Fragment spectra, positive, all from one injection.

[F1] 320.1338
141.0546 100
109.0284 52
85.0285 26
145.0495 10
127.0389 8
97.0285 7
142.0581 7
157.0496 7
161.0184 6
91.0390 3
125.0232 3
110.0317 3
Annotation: Ion C13H22NO8+, likely [M+NH4]+ of C13H18O8; structure open. Class: Organooxygen compounds. Estimated probability 1.00. Eluted at 0.5 min.
Ranked candidates for C13H18O8 [M+NH4]+: 0.26 Methoxybenzenediol + O-Hex, COc1cc(O)ccc1OC1OC(CO)C(O)C(O)C1O | 0.13 COc1cc(O)cc(OC2OC(CO)C(O)C(O)C2O)c1 | 0.12 Tachioside, COc1cc(OC2OC(CO)C(O)C(O)C2O)ccc1O | 0.07 COc1ccc(O)c(OC2OC(CO)C(O)C(O)C2O)c1 | 0.06 COc1c(O)cccc1OC1OC(CO)C(O)C(O)C1O | 0.36 something else

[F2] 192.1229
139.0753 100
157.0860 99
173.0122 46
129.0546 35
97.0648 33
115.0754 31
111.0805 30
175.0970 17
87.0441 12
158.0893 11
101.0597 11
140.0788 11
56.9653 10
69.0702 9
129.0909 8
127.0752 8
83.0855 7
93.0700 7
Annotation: Fragment formulas: 157.0860 C8H13O3+, 139.0753 C8H11O2+, 129.0546 C6H9O3+, 97.0648 C6H9O+. Ion C8H18NO4+, likely [M+NH4]+ of C8H14O4; structure open. Estimated probability 0.98. Eluted at 0.5 min.

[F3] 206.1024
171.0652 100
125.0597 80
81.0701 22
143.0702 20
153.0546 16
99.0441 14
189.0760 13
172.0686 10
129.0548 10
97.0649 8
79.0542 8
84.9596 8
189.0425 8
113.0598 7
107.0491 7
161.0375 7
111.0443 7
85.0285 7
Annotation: Fragments: 171.0652 C8H11O4+, 125.0597 C7H9O2+, 81.0701 C6H9+. Ion C8H16NO5+, likely [M+NH4]+ of C8H12O5; structure open. Estimated probability 0.98. Eluted at 0.5 min.

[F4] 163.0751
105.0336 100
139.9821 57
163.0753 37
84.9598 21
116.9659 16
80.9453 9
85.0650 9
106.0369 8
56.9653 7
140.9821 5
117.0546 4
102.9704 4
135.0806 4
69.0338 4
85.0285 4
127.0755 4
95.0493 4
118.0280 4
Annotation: Composition C10H11O2+; not identified further. Estimated probability 1.00. Eluted at 0.6 min.
Ranked candidates: 0.30 Benzoylacetone, CC(=O)CC(=O)c1ccccc1 as [M+H]+ | 0.04 2-hydroxypropyl benzoate, CC(O)COC(=O)c1ccccc1 as [M+H-H2O]+ | 0.66 something else

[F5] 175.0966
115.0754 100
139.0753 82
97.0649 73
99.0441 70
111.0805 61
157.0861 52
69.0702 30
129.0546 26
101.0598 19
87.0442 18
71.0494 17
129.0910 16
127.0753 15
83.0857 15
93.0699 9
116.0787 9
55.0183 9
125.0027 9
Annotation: Composition C8H15O4+; not identified further. Estimated probability 1.00. Eluted at 0.6 min.

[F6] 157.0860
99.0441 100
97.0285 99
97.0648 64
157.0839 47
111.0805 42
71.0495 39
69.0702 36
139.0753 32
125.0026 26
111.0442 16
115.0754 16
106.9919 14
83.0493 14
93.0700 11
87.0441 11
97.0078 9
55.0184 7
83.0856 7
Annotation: Composition C8H13O3+; not identified further. Estimated probability 1.00. May be an in-source fragment of F5. Eluted at 0.6 min.

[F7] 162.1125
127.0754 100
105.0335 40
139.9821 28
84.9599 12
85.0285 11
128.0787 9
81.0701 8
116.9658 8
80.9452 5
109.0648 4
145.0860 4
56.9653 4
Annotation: Ion C7H16NO3+, likely [M+NH4]+ of C7H12O3; structure open. Estimated probability 0.95. Eluted at 0.7 min.

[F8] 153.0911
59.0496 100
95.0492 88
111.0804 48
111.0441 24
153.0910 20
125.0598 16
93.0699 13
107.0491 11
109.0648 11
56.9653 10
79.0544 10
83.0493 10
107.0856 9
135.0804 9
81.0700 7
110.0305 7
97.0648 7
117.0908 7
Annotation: Assigned ions: 125.0598 C7H9O2+, 111.0804 C7H11O+, 111.0441 C6H7O2+, 95.0492 C6H7O+, 93.0699 C7H9+, 59.0496 C3H7O+. Composition C9H13O2+; not identified further. Estimated probability 1.00. Eluted at 0.7 min.

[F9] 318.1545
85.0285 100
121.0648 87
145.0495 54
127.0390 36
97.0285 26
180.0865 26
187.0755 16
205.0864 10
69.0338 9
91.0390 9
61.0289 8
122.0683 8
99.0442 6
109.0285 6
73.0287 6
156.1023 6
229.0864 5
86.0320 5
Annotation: Composition C14H24NO7+; not identified further. Class: Organooxygen compounds. Estimated probability 1.00. Eluted at 0.7 min.

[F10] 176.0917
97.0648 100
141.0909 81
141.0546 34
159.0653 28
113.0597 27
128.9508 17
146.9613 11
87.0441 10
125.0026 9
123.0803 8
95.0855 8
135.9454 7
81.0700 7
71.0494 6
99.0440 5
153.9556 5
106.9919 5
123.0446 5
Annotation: Composition C7H14NO4+; not identified further. Estimated probability 1.00. Eluted at 0.7 min.

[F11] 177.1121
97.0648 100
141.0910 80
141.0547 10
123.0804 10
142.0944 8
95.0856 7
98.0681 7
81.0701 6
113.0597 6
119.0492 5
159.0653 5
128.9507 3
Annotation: Assigned ions: 141.0910 C8H13O2+, 113.0597 C6H9O2+, 97.0648 C6H9O+, 95.0856 C7H11+, 81.0701 C6H9+. Ion C8H17O4+, likely [M+H]+ of C8H16O4; structure open. Estimated probability 0.96. Eluted at 0.7 min.
Ranked candidates for C8H16O4 [M+H]+: 0.18 CC(O)C1(O)CCC(O)OC1C (in silico) | 0.04 2,3-Dihydropyrenophorolic acid, CC(O)CCC(O)CCC(=O)O | 0.78 something else

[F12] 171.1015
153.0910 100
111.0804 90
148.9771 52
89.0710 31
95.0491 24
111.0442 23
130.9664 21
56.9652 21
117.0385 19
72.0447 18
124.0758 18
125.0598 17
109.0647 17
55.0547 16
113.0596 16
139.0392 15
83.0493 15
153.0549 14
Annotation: Peaks explained: 153.0910 C9H13O2+, 111.0804 C7H11O+, 95.0491 C6H7O+. Ion C9H15O3+, likely [M+H]+ of C9H14O3; structure open. Estimated probability 0.97. Eluted at 0.7 min.

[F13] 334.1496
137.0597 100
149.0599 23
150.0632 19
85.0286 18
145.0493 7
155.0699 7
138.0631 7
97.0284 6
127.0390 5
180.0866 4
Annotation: Tentative: 2-Hydroxy-4-(2-hydroxyethyl)phenyl-beta-D-glucopyranoside (C14H20O8, [M+NH4]+), OCCc1ccc(OC2OC(CO)C(O)C(O)C2O)c(O)c1, or a close isomer. Class: Organooxygen compounds. Eluted at 0.8 min.

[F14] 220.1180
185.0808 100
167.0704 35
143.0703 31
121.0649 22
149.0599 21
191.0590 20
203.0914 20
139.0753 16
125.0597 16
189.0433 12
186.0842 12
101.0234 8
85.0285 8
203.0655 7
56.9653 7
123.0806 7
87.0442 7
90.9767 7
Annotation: Fragment formulas: 185.0808 C9H13O4+, 167.0704 C9H11O3+, 143.0703 C7H11O3+. Ion C9H18NO5+, likely [M+NH4]+ of C9H14O5; structure open. Estimated probability 0.97. Eluted at 0.8 min.
Ranked candidates for C9H14O5 [M+NH4]+: 0.04 3-hydroxy-4-(6-oxooxan-2-yl)butanoic acid, O=C(O)CC(O)CC1CCCC(=O)O1 | 0.04 4-oxononanedioic acid, O=C(O)CCCCC(=O)CCC(=O)O | 0.03 O=C(O)CCC1CCC(CC(=O)O)O1 (in silico) | 0.89 something else

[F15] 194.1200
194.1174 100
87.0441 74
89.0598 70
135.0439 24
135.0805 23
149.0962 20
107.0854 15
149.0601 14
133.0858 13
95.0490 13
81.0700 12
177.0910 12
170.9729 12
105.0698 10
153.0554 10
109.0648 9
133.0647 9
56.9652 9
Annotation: Composition C11H16NO2+; not identified further. Estimated probability 0.92. Eluted at 0.8 min.

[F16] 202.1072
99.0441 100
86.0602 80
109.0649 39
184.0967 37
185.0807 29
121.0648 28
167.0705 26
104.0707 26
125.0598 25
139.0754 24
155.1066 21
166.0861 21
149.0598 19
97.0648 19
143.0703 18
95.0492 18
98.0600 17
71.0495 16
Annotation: Main product ions: 184.0967 C9H14NO3+, 109.0649 C7H9O+, 99.0441 C5H7O2+, 86.0602 C4H8NO+. Composition C9H16NO4+; not identified further. Estimated probability 1.00. Eluted at 0.8 min.

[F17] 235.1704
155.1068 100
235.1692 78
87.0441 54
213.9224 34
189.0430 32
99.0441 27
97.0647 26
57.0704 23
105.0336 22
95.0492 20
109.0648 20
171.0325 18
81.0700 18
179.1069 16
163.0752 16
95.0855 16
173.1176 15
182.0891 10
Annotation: Composition C15H23O2+; not identified further. Estimated probability 0.92. Eluted at 0.8 min.

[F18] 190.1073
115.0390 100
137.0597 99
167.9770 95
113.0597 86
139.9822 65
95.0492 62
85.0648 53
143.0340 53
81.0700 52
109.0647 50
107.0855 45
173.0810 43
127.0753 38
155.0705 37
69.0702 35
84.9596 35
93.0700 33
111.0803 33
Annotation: Main product ions: 137.0597 C8H9O2+, 115.0390 C5H7O3+, 113.0597 C6H9O2+. Ion C8H16NO4+, likely [M+NH4]+ of C8H12O4; structure open. Estimated probability 0.91. Eluted at 0.8 min.

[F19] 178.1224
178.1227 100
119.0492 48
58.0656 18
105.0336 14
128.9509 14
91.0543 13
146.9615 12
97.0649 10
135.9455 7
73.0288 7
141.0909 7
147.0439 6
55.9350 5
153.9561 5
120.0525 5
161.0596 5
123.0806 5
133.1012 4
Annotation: Composition C11H16NO+; not identified further. Estimated probability 0.97. Eluted at 0.9 min.
Ranked candidates for C11H16NO [M]+: 0.18 trimethyl(phenacyl)azanium, C[N+](C)(C)CC(=O)c1ccccc1 | 0.82 something else

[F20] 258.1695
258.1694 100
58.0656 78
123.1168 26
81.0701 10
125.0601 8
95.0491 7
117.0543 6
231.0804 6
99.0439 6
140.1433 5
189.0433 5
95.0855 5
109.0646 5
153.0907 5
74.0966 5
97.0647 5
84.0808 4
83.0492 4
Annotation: Composition C13H24NO4+; not identified further. Estimated probability 0.99. Eluted at 1.0 min.

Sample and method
Organism: Homo sapiens
Instrument: Q Exactive
Study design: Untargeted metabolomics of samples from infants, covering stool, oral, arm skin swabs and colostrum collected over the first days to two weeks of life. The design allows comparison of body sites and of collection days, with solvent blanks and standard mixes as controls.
Sample metadata: material: arm skin swab; method: C18 reverse phase, positive ESI, Q Exactive; extract: ethanol-water (9:1); time: day 2
Keywords: SEED, untargeted metabolomics, fecal
MassIVE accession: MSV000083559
